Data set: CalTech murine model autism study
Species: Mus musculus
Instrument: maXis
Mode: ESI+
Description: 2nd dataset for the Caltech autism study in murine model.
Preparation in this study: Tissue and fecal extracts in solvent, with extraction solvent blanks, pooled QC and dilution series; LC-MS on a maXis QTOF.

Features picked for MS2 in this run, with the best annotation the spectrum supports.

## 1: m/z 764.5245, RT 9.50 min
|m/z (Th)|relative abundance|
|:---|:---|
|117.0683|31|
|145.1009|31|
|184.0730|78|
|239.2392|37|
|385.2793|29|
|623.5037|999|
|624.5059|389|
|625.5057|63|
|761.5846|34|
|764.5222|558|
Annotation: Ion formula C43H75NO8P+; adduct and structure open.
Peak assignments: 764.5222 C43H75NO8P+ (precursor); 623.5037 C41H67O4+; 184.0730 C5H15NO4P+

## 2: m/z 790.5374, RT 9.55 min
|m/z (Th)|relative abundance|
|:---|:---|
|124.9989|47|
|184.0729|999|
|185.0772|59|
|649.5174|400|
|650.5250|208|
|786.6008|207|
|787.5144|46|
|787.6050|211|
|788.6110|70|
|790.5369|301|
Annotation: Ion formula C45H77NO8P+; adduct and structure open.
Peak assignments: 790.5369 C45H77NO8P+ (precursor); 650.5250 C39H73NO4P+; 649.5174 C43H69O4+; 184.0729 C5H15NO4P+; 124.9989 C2H6O4P+

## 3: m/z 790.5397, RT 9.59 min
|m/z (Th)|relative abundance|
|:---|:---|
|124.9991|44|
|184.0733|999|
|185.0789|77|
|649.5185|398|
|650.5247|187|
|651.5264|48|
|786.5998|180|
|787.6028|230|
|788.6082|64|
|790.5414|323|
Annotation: Ion formula C45H77NO8P+; adduct and structure open.
Peak assignments: 790.5414 C45H77NO8P+ (precursor); 649.5185 C43H69O4+; 184.0733 C5H15NO4P+; 124.9991 C2H6O4P+

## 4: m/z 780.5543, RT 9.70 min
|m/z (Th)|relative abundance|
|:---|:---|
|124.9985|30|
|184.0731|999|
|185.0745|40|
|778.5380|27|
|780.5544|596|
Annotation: phosphatidylcholine; PC 36:5; C44H78NO8P; [M+H]+.
Peak assignments: 780.5544 C44H79NO8P+ (precursor); 184.0731 C5H15NO4P+

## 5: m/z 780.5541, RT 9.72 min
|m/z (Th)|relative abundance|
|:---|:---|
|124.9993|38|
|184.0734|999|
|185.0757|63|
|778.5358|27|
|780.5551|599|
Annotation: Level 3: PC 36:5 | C44H78NO8P | [M+H]+.
Peak assignments: 780.5551 C44H79NO8P+ (precursor); 184.0734 C5H15NO4P+

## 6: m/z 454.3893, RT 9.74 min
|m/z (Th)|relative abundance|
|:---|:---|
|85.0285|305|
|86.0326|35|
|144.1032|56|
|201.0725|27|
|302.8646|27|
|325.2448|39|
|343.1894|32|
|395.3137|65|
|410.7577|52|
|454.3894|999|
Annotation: Ion formula C27H52NO4+; adduct and structure open. Likely class: Fatty Acyls.
Peak assignments: 454.3894 C27H52NO4+ (precursor); 395.3137 C24H43O4+ loss of C3H9N; 85.0285 C4H5O2+

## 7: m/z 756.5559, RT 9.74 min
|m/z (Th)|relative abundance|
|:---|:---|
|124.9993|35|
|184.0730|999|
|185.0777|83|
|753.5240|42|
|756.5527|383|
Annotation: Level 3: PC 34:3 | C42H78NO8P | [M+H]+.
Peak assignments: 756.5527 C42H79NO8P+ (precursor); 184.0730 C5H15NO4P+

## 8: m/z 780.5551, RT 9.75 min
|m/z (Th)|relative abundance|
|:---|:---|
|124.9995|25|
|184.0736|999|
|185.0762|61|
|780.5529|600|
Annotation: PC 36:5, C44H78NO8P, [M+H]+; phosphatidylcholine by its class-specific fragments. Sum composition; the individual chains are not resolved.
Peak assignments: 780.5529 C44H79NO8P+ (precursor); 184.0736 C5H15NO4P+

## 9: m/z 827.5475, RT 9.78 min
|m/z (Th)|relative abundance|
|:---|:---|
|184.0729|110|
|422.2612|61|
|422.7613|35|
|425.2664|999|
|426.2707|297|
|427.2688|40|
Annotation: Ion formula C50H76NaO8+; adduct and structure open.
Peak assignments: 184.0729 C9H12O4+•

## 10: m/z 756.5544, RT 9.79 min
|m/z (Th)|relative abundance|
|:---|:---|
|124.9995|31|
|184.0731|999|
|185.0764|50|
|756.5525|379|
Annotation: Level 3: PC 34:3 | C42H78NO8P | [M+H]+.
Peak assignments: 756.5525 C42H79NO8P+ (precursor); 184.0731 C5H15NO4P+

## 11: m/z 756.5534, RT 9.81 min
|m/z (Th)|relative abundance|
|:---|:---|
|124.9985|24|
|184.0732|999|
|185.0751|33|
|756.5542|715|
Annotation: Fragments are those of a phosphatidylcholine. Mass fits PC 34:3, C42H78NO8P, as [M+H]+.
Peak assignments: 756.5542 C42H79NO8P+ (precursor); 184.0732 C5H15NO4P+

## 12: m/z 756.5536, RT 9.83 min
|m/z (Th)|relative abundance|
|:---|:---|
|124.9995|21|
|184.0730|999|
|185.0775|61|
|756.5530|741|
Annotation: phosphatidylcholine; PC 34:3; C42H78NO8P; [M+H]+.
Peak assignments: 756.5530 C42H79NO8P+ (precursor); 184.0730 C5H15NO4P+

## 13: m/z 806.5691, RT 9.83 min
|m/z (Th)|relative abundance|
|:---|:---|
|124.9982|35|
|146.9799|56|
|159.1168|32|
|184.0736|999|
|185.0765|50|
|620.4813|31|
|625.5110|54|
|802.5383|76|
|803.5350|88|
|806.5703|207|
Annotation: C46H81NO8P+; most likely C46H80NO8P as [M+H]+. No structure assigned.
Peak assignments: 806.5703 C46H81NO8P+ (precursor); 184.0736 C5H15NO4P+

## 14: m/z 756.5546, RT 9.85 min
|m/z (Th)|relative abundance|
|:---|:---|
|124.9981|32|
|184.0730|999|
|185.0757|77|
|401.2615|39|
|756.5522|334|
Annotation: Fragments are those of a phosphatidylcholine. Mass fits PC 34:3, C42H78NO8P, as [M+H]+.
Peak assignments: 756.5522 C42H79NO8P+ (precursor); 184.0730 C5H15NO4P+

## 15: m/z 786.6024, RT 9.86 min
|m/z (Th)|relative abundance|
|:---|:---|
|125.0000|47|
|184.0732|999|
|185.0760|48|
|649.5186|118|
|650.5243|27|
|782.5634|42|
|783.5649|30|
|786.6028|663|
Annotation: PC 36:2, C44H84NO8P, [M+H]+; phosphatidylcholine by its class-specific fragments. Only the total of carbons and double bonds is known.
Peak assignments: 786.6028 C44H85NO8P+ (precursor); 184.0732 C5H15NO4P+; 125.0000 C2H6O4P+

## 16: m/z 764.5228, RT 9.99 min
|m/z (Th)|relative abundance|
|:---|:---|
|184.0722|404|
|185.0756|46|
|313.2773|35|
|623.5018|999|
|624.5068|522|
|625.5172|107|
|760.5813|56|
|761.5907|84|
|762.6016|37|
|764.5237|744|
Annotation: Ion formula C43H75NO8P+; adduct and structure open.
Peak assignments: 764.5237 C43H75NO8P+ (precursor); 625.5172 C41H69O4+; 623.5018 C41H67O4+; 184.0722 C5H15NO4P+

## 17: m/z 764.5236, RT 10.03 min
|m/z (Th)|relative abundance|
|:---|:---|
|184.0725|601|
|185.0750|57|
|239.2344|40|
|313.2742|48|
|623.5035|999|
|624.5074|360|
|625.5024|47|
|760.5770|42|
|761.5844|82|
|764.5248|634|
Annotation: Ion formula C43H75NO8P+; adduct and structure open.
Peak assignments: 764.5248 C43H75NO8P+ (precursor); 623.5035 C41H67O4+; 313.2742 C19H37O3+; 184.0725 C5H15NO4P+

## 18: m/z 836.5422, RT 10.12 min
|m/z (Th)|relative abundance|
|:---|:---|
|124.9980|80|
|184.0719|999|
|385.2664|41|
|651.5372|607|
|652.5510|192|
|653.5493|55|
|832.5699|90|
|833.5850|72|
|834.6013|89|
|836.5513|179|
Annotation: Lipid: PS 40:6 (C46H78NO10P, [M+H]+). Sum composition; the individual chains are not resolved.
Peak assignments: 836.5513 C46H79NO10P+ (precursor); 653.5493 C43H73O4+; 652.5510 C39H74NO6+

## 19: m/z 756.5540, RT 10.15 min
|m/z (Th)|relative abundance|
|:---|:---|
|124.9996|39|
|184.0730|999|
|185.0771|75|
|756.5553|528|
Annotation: C42H79NO8P+; most likely C42H78NO8P as [M+H]+. No structure assigned. Likely class: Glycerophospholipids.
Peak assignments: 756.5553 C42H79NO8P+ (precursor); 184.0730 C5H15NO4P+

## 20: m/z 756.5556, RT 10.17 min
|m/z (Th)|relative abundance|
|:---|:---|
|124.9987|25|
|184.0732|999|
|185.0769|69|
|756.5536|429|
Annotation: C42H79NO8P+; most likely C42H78NO8P as [M+H]+. No structure assigned. Likely class: Glycerophospholipids.
Peak assignments: 756.5536 C42H79NO8P+ (precursor); 184.0732 C5H15NO4P+

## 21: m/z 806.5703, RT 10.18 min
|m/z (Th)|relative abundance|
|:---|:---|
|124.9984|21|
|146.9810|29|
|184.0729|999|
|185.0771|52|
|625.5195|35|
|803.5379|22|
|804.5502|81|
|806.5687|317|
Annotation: C46H81NO8P+; most likely C46H80NO8P as [M+H]+. No structure assigned. Likely class: Glycerophospholipids.
Peak assignments: 806.5687 C46H81NO8P+ (precursor); 184.0729 C5H15NO4P+

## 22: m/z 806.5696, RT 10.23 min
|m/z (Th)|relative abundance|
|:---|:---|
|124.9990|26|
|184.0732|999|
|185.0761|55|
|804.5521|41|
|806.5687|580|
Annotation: [M+H]+ of PC 38:6, C46H80NO8P (rule-based lipid annotation).
Peak assignments: 806.5687 C46H81NO8P+ (precursor); 184.0732 C5H15NO4P+

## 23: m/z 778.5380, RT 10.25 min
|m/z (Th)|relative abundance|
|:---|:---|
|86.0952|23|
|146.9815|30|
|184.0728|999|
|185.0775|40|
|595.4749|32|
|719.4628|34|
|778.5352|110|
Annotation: [M+H]+ of PC 36:6, C44H76NO8P.
Peak assignments: 778.5352 C44H77NO8P+ (precursor); 184.0728 C5H15NO4P+

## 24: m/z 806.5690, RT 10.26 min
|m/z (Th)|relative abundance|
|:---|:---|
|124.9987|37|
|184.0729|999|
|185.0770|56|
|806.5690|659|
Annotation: Fragments are those of a phosphatidylcholine. Mass fits PC 38:6, C46H80NO8P, as [M+H]+. Only the total of carbons and double bonds is known.
Peak assignments: 806.5690 C46H81NO8P+ (precursor); 184.0729 C5H15NO4P+

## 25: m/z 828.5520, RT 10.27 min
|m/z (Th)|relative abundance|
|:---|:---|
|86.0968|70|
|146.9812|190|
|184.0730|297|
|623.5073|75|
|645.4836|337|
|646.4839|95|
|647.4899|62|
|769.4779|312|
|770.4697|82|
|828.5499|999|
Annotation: Ion formula C46H80NNaO8P+; adduct and structure open.
Peak assignments: 828.5499 C46H80NNaO8P+ (precursor); 770.4697 C42H70NNaO8P+ loss of C4H10; 769.4779 C43H71NaO8P+ loss of C3H9N; 146.9812 C2H5NaO4P+; 86.0968 C5H12N+

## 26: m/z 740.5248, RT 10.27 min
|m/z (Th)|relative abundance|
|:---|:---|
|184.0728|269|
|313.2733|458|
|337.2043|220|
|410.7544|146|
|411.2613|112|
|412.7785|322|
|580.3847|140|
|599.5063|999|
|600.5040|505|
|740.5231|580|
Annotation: Ion formula C41H75NO8P+; adduct and structure open.
Peak assignments: 740.5231 C41H75NO8P+ (precursor); 599.5063 C39H67O4+; 337.2043 C22H27NO2+•; 313.2733 C19H37O3+; 184.0728 C5H15NO4P+

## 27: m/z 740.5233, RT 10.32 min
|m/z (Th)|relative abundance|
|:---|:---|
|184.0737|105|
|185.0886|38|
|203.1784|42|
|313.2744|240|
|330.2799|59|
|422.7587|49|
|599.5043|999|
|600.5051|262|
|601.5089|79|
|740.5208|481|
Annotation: Ion formula C41H75NO8P+; adduct and structure open.
Peak assignments: 740.5208 C41H75NO8P+ (precursor); 599.5043 C39H67O4+; 330.2799 C22H36NO+; 313.2744 C19H37O3+; 203.1784 C15H23+; 184.0737 C5H15NO4P+

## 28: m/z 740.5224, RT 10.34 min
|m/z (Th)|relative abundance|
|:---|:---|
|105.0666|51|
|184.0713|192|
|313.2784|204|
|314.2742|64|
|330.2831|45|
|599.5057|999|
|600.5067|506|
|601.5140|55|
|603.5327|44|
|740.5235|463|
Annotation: Ion formula C41H75NO8P+; adduct and structure open. Likely class: Glycerophospholipids.
Peak assignments: 740.5235 C41H75NO8P+ (precursor); 603.5327 C39H71O4+; 600.5067 C35H71NO4P+; 599.5057 C39H67O4+

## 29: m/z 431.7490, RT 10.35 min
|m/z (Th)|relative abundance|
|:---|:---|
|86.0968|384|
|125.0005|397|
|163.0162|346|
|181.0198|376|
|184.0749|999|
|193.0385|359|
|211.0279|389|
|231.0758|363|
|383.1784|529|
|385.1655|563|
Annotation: No annotation.

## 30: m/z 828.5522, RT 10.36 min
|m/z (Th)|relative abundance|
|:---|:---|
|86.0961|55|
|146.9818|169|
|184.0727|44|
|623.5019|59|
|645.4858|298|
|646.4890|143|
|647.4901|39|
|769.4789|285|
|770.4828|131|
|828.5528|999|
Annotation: Ion formula C46H80NNaO8P+; adduct and structure open.
Peak assignments: 828.5528 C46H80NNaO8P+ (precursor); 769.4789 C43H71NaO8P+ loss of C3H9N; 146.9818 C2H5NaO4P+; 86.0961 C5H12N+

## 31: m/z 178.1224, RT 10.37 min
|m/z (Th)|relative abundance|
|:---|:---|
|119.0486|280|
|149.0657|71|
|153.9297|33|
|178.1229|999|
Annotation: Ion formula C11H16NO+; adduct and structure open.
Peak assignments: 178.1229 C11H16NO+ (precursor); 119.0486 C8H7O+ loss of C3H9N

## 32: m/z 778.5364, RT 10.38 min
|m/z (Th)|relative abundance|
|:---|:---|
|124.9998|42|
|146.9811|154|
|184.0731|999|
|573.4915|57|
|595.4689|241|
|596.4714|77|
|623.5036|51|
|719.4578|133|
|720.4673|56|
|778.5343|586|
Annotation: [M+H]+ of PC 36:6, C44H76NO8P.
Peak assignments: 778.5343 C44H77NO8P+ (precursor); 184.0731 C5H15NO4P+; 124.9998 C2H6O4P+

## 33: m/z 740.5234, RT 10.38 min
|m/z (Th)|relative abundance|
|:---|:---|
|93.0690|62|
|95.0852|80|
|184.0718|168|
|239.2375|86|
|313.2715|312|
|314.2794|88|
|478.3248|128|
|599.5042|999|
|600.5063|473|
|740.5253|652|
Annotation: Ion formula C41H75NO8P+; adduct and structure open.
Peak assignments: 740.5253 C41H75NO8P+ (precursor); 599.5042 C39H67O4+; 313.2715 C19H37O3+; 239.2375 C16H31O+; 184.0718 C9H12O4+•; 95.0852 C7H11+; 93.0690 C7H9+

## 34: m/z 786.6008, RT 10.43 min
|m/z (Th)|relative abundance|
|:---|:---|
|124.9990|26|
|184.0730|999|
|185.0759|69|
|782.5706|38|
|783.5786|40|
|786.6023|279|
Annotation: Lipid: PC 36:2 (C44H84NO8P, [M+H]+).
Peak assignments: 786.6023 C44H85NO8P+ (precursor); 184.0730 C5H15NO4P+

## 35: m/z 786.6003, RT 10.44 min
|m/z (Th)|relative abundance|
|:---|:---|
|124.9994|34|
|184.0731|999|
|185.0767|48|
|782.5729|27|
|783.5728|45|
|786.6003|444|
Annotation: Level 3: PC 36:2 | C44H84NO8P | [M+H]+. Only the total of carbons and double bonds is known.
Peak assignments: 786.6003 C44H85NO8P+ (precursor); 184.0731 C5H15NO4P+

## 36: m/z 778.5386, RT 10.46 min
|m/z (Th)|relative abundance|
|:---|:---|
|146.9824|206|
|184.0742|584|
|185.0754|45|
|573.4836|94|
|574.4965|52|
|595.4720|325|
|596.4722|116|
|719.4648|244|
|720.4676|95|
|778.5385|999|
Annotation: [M+H]+ of PC 36:6, C44H76NO8P.
Peak assignments: 778.5385 C44H77NO8P+ (precursor); 719.4648 C41H68O8P+ loss of C3H9N; 573.4836 C37H65O4+

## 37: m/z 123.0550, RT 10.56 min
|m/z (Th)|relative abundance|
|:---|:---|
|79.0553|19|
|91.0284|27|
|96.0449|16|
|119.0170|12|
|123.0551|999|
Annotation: C6H7N2O+; most likely C6H6N2O as [M+H]+. No structure assigned.
Peak assignments: 123.0551 C6H7N2O+ (precursor); 96.0449 C5H6NO+ loss of HCN; 91.0284 C5H3N2+ loss of CH4O
Ranked candidates for C6H6N2O [M+H]+: Picolinamide, NC(=O)c1ccccn1, p=0.36; 2-(methoxymethylidene)butanedinitrile, COC=C(C#N)CC#N, p=0.07; 1,1-diisocyano-2-methoxyprop-1-ene, [C-]#[N+]C([N+]#[C-])=C(C)OC, p=0.05; other, p=0.52

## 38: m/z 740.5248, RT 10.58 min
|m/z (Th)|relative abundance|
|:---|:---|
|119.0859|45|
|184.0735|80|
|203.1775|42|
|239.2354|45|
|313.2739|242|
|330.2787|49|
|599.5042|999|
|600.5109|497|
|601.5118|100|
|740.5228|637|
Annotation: Ion formula C41H75NO8P+; adduct and structure open.
Peak assignments: 740.5228 C41H75NO8P+ (precursor); 600.5109 C35H71NO4P+; 599.5042 C39H67O4+; 330.2787 C22H36NO+; 313.2739 C19H37O3+; 239.2354 C16H31O+; 184.0735 C5H15NO4P+; 119.0859 C9H11+
